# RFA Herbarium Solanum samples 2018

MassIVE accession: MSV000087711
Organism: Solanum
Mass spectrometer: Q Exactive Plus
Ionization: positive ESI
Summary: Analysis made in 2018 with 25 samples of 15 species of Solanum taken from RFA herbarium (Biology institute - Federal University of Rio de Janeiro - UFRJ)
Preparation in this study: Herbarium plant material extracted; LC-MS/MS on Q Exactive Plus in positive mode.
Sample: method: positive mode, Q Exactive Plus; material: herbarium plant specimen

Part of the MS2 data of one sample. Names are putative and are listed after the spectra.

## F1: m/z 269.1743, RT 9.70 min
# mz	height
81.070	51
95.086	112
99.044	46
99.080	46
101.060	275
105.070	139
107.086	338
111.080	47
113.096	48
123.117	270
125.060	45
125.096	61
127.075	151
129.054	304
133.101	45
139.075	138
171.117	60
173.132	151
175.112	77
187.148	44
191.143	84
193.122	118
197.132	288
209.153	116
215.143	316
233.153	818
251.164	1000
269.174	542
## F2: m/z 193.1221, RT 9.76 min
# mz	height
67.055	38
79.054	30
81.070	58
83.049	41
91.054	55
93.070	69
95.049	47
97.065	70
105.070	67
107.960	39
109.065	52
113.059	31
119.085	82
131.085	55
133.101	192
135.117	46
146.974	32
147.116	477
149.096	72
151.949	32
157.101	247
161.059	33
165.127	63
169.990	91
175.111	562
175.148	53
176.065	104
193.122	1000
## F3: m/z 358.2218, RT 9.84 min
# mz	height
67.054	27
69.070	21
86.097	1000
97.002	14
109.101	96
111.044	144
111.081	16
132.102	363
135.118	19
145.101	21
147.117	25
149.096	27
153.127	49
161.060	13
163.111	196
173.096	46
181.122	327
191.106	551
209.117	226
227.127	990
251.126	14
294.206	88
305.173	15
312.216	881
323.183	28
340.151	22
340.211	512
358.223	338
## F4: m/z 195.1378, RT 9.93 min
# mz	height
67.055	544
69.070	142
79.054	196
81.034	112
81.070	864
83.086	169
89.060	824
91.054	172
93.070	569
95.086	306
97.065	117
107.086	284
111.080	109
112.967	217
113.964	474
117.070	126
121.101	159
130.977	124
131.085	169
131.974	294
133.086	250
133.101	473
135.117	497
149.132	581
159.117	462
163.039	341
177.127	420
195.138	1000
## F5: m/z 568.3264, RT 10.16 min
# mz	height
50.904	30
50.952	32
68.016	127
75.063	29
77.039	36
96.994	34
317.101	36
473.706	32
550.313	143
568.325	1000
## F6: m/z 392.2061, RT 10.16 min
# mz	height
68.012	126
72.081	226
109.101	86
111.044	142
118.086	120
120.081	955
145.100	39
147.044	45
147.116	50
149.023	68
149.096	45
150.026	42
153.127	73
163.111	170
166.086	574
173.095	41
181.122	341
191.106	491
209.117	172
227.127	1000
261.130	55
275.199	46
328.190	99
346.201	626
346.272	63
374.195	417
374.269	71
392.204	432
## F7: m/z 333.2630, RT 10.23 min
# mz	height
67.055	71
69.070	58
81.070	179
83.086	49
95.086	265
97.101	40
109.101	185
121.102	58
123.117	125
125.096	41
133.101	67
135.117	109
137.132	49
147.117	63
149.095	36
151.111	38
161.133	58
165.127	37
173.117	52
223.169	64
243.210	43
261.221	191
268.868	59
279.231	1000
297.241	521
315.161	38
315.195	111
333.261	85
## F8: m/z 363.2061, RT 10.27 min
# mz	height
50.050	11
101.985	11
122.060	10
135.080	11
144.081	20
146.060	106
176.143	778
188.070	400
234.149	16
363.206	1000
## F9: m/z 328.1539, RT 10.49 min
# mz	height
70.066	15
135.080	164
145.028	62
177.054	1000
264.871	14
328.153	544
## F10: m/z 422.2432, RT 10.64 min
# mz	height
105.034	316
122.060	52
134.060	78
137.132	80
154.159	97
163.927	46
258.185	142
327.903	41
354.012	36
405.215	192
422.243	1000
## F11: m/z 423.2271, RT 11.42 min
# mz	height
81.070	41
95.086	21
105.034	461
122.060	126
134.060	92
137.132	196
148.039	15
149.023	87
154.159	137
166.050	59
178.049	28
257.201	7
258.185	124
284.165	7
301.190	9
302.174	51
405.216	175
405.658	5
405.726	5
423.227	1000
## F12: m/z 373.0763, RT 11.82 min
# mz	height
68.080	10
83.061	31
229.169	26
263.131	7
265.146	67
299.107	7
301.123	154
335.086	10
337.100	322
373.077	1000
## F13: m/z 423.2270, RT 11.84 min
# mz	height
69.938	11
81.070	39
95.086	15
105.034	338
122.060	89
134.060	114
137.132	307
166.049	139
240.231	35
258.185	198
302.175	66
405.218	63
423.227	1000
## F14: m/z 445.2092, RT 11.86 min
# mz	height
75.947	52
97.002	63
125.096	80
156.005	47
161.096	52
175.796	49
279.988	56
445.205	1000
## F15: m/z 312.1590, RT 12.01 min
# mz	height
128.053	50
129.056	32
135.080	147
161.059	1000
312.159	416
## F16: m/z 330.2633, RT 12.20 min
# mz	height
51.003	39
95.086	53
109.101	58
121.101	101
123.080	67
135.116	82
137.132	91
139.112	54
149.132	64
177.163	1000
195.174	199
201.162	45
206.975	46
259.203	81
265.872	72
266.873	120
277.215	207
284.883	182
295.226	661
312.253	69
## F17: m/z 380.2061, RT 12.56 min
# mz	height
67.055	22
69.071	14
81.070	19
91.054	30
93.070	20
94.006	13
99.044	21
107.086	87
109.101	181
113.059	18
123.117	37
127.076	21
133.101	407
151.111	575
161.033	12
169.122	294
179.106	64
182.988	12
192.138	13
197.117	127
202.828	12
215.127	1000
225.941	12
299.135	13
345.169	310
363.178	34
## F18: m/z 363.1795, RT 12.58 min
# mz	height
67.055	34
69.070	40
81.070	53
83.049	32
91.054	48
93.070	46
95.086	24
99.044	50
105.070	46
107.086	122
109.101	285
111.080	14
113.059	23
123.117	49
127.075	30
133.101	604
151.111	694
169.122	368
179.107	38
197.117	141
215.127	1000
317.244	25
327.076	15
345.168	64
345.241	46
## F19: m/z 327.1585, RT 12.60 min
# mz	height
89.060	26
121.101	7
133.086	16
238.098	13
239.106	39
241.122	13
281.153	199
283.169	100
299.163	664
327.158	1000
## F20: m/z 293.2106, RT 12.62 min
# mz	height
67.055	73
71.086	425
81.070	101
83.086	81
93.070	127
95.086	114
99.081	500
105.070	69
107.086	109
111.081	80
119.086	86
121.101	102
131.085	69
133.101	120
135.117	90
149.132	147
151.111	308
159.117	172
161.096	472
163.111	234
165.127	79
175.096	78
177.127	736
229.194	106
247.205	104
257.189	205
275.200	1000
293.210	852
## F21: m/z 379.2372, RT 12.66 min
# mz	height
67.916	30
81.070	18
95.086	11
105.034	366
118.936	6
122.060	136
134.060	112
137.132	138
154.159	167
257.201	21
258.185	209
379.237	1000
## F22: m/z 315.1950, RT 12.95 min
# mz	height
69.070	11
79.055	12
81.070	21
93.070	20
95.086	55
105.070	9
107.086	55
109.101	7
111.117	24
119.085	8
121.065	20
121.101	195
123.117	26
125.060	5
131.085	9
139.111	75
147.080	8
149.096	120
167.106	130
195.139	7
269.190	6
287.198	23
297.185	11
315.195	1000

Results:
F1 (269.1743): Ion formula C15H25O4+; adduct and structure open.
Peak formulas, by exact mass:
269.174: precursor
251.164: C15H23O3+ loss of H2O
233.153: C15H21O2+ loss of 2 H2O
215.143: C15H19O+ loss of 3 H2O
209.153: C13H21O2+ loss of C2H4O2
197.132: C15H17+ loss of H8O4
193.122: C12H17O2+ loss of C3H8O2
191.143: C13H19O+ loss of C2H6O3
187.148: C14H19+ loss of CH6O4
175.112: C12H15O+ loss of C3H10O3
173.132: C13H17+ loss of C2H8O4
171.117: C13H15+ loss of C2H10O4
139.075: C8H11O2+
133.101: C10H13+
129.054: C6H9O3+
127.075: C7H11O2+
125.096: C8H13O+
125.060: C7H9O2+
123.117: C9H15+
113.096: C7H13O+
111.080: C7H11O+
107.086: C8H11+
105.070: C8H9+
101.060: C5H9O2+
99.080: C6H11O+
99.044: C5H7O2+
95.086: C7H11+
81.070: C6H9+
F2 (193.1221): Ion formula C12H17O2+; adduct and structure open.
Peak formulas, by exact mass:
193.122: precursor
175.111: C12H15O+ loss of H2O
165.127: C11H17O+ loss of CO
157.101: C12H13+ loss of 2 H2O
149.096: C10H13O+ loss of C2H4O
147.116: C11H15+ loss of CH2O2
135.117: C10H15+ loss of C2H2O2
133.101: C10H13+ loss of C2H4O2
131.085: C10H11+ loss of C2H6O2
119.085: C9H11+ loss of C3H6O2
113.059: C6H9O2+ loss of C6H8
109.065: C7H9O+ loss of C5H8O
105.070: C8H9+ loss of C4H8O2
97.065: C6H9O+ loss of C6H8O
95.049: C6H7O+ loss of C6H10O
93.070: C7H9+
91.054: C7H7+
83.049: C5H7O+
81.070: C6H9+
79.054: C6H7+
67.055: C5H7+
F3 (358.2218): Ion C18H32NO6+, likely [M+H]+ of C18H31NO6; structure open. Class: Carboxylic acids and derivatives.
Peak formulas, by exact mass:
358.223: precursor
340.211: C18H30NO5+ loss of H2O
312.216: C17H30NO4+ loss of CH2O2
294.206: C17H28NO3+ loss of CH2O2 + H2O
227.127: C12H19O4+
209.117: C12H17O3+
191.106: C12H15O2+
181.122: C11H17O2+
173.096: C12H13O+
163.111: C11H15O+
153.127: C10H17O+
132.102: C6H14NO2+
111.044: C6H7O2+
109.101: C8H13+
86.097: C5H12N+
F4 (195.1378): Ion formula C12H19O2+; adduct and structure open.
Peak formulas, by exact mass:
195.138: precursor
177.127: C12H17O+ loss of H2O
159.117: C12H15+ loss of 2 H2O
149.132: C11H17+ loss of CH2O2
135.117: C10H15+ loss of C2H4O2
133.101: C10H13+ loss of C2H6O2
131.085: C10H11+ loss of C2H8O2
121.101: C9H13+ loss of C3H6O2
117.070: C9H9+ loss of C3H10O2
111.080: C7H11O+ loss of C5H8O
107.086: C8H11+ loss of C4H8O2
97.065: C6H9O+ loss of C6H10O
95.086: C7H11+
93.070: C7H9+
91.054: C7H7+
83.086: C6H11+
81.070: C6H9+
81.034: C5H5O+
79.054: C6H7+
69.070: C5H9+
67.055: C5H7+
F5 (568.3264): Unknown.
F6 (392.2061): Ion C21H30NO6+, likely [M+H]+ of C21H29NO6; structure open. Class: Carboxylic acids and derivatives.
Peak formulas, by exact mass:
392.204: precursor
374.195: C21H28NO5+ loss of H2O
346.201: C20H28NO4+ loss of CH2O2
328.190: C20H26NO3+ loss of CH2O2 + H2O
227.127: C12H19O4+
209.117: C12H17O3+
191.106: C12H15O2+
181.122: C11H17O2+
173.095: C12H13O+
166.086: C9H12NO2+
163.111: C11H15O+
153.127: C10H17O+
149.096: C10H13O+
149.023: C8H5O3+
147.116: C11H15+
147.044: C9H7O2+
120.081: C8H10N+
118.086: C5H12NO2+
111.044: C6H7O2+
109.101: C8H13+
72.081: C4H10N+
Candidates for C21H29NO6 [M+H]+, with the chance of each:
O=C(O)CCCCCCCC(=O)CCC(=O)NC(Cc1ccccc1)C(=O)O (in silico) 0.12
other 0.88
F7 (333.2630): Ion C18H37O5+, likely [M+H]+ of C18H36O5; structure open. Class: Fatty Acyls.
Peak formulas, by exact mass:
333.261: precursor
297.241: C18H33O3+ loss of 2 H2O
279.231: C18H31O2+ loss of 3 H2O
261.221: C18H29O+ loss of H8O4
243.210: C18H27+ loss of H10O5
173.117: C9H17O3+
161.133: C12H17+
147.117: C11H15+
137.132: C10H17+
135.117: C10H15+
133.101: C10H13+
125.096: C8H13O+
123.117: C9H15+
121.102: C9H13+
109.101: C8H13+
95.086: C7H11+
83.086: C6H11+
81.070: C6H9+
69.070: C5H9+
67.055: C5H7+
F8 (363.2061): Ion formula probably C23H27N2O2+.
Peak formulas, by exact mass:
363.206: precursor
188.070: C11H10NO2+
176.143: C12H18N+
146.060: C9H8NO+
F9 (328.1539): Ion formula C19H22NO4+; adduct and structure open. Class: Phenols.
Peak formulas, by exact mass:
328.153: precursor
177.054: C10H9O3+
145.028: C9H5O2+
135.080: C9H11O+
F10 (422.2432): Ion formula C25H32N3O3+; adduct and structure open. Class: Benzene and substituted derivatives.
Peak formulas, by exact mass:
422.243: precursor
258.185: C17H24NO+
154.159: C10H20N+
137.132: C10H17+
134.060: C8H8NO+
122.060: C7H8NO+
105.034: C7H5O+
F11 (423.2271): Ion C25H31N2O4+, likely [M+H]+ of C25H30N2O4; structure open. Class: Benzene and substituted derivatives.
Peak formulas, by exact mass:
423.227: precursor
405.216: C25H29N2O3+ loss of H2O
302.174: C18H24NO3+
258.185: C17H24NO+
178.049: C9H8NO3+
166.050: C8H8NO3+
154.159: C10H20N+
149.023: C8H5O3+
137.132: C10H17+
134.060: C8H8NO+
122.060: C7H8NO+
105.034: C7H5O+
95.086: C7H11+
81.070: C6H9+
F12 (373.0763): No confident match or formula.
F13 (423.2270): Ion C25H31N2O4+, likely [M+H]+ of C25H30N2O4; structure open.
Peak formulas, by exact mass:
423.227: precursor
302.175: C18H24NO3+
258.185: C17H24NO+
166.049: C8H8NO3+
137.132: C10H17+
134.060: C8H8NO+
122.060: C7H8NO+
105.034: C7H5O+
95.086: C7H11+
81.070: C6H9+
F14 (445.2092): Not annotated.
F15 (312.1590): Ion formula C19H22NO3+; adduct and structure open.
Peak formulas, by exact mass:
312.159: precursor
161.059: C10H9O2+
135.080: C9H11O+
F16 (330.2633): Ion C18H36NO4+, likely [M+NH4]+ of C18H32O4; structure open.
Peak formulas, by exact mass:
312.253: C18H34NO3+ loss of H2O
295.226: C18H31O3+ loss of H2O + NH3
277.215: C18H29O2+ loss of 2 H2O + NH3
195.174: C13H23O+
177.163: C13H21+
149.132: C11H17+
139.112: C9H15O+
137.132: C10H17+
135.116: C10H15+
123.080: C8H11O+
121.101: C9H13+
109.101: C8H13+
95.086: C7H11+
F17 (380.2061): Ion C20H30NO6+, likely [M+NH4]+ of C20H26O6; structure open.
Peak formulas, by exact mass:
345.169: C20H25O5+ loss of H2O + NH3
215.127: C11H19O4+
197.117: C11H17O3+
179.106: C11H15O2+
169.122: C10H17O2+
151.111: C10H15O+
133.101: C10H13+
109.101: C8H13+
107.086: C8H11+
F18 (363.1795): Ion C20H27O6+, likely [M+H]+ of C20H26O6; structure open.
Peak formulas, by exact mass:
345.168: C20H25O5+ loss of H2O
215.127: C11H19O4+
197.117: C11H17O3+
169.122: C10H17O2+
151.111: C10H15O+
133.101: C10H13+
123.117: C9H15+
109.101: C8H13+
107.086: C8H11+
105.070: C8H9+
99.044: C5H7O2+
93.070: C7H9+
91.054: C7H7+
81.070: C6H9+
F19 (327.1585): Ion formula C20H23O4+; adduct and structure open.
Peak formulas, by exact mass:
327.158: precursor
299.163: C19H23O3+ loss of CO
283.169: C19H23O2+ loss of CO2
281.153: C19H21O2+ loss of CH2O2
239.106: C16H15O2+ loss of C4H8O2
Candidates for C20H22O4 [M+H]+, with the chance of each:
triptonolide, CC(C)c1ccc2c(c1O)C(=O)CC1C3=C(CCC21C)C(=O)OC3 0.07
CC(C)c1cc2c(cc1O)C1(C)CCCC3(C)C(=O)OC(=C31)C2=O 0.05
CC(C)C1=CC2=CC3OC(=O)C4(C)CCC=C(C2=C(O)C1=O)C34C 0.04
other 0.84
F20 (293.2106): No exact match. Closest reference: FA 18:2;O ([M+H]+ 297.2424), shifted by -4.0313 (-H4). That gives C18H28O3 ([M+H]+). The formula is firmer than the structure.
Peak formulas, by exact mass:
293.210: precursor
275.200: C18H27O2+ loss of H2O
257.189: C18H25O+ loss of 2 H2O
229.194: C17H25+ loss of CH2O2 + H2O
177.127: C12H17O+
165.127: C11H17O+
163.111: C11H15O+
161.096: C11H13O+
159.117: C12H15+
149.132: C11H17+
135.117: C10H15+
133.101: C10H13+
131.085: C10H11+
121.101: C9H13+
119.086: C9H11+
111.081: C7H11O+
107.086: C8H11+
105.070: C8H9+
99.081: C6H11O+
95.086: C7H11+
93.070: C7H9+
83.086: C6H11+
81.070: C6H9+
71.086: C5H11+
67.055: C5H7+
F21 (379.2372): Ion formula C24H31N2O2+; adduct and structure open. Class: Benzene and substituted derivatives.
Peak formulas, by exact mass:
379.237: precursor
258.185: C17H24NO+
257.201: C17H25N2+
154.159: C10H20N+
137.132: C10H17+
134.060: C8H8NO+
122.060: C7H8NO+
105.034: C7H5O+
81.070: C6H9+
F22 (315.1950): Ion formula C20H27O3+; adduct and structure open.
Peak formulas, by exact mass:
315.195: precursor
297.185: C20H25O2+ loss of H2O
167.106: C10H15O2+
149.096: C10H13O+
147.080: C10H11O+
139.111: C9H15O+
131.085: C10H11+
123.117: C9H15+
121.101: C9H13+
121.065: C8H9O+
119.085: C9H11+
111.117: C8H15+
107.086: C8H11+
105.070: C8H9+
95.086: C7H11+
93.070: C7H9+
81.070: C6H9+
79.055: C6H7+
69.070: C5H9+
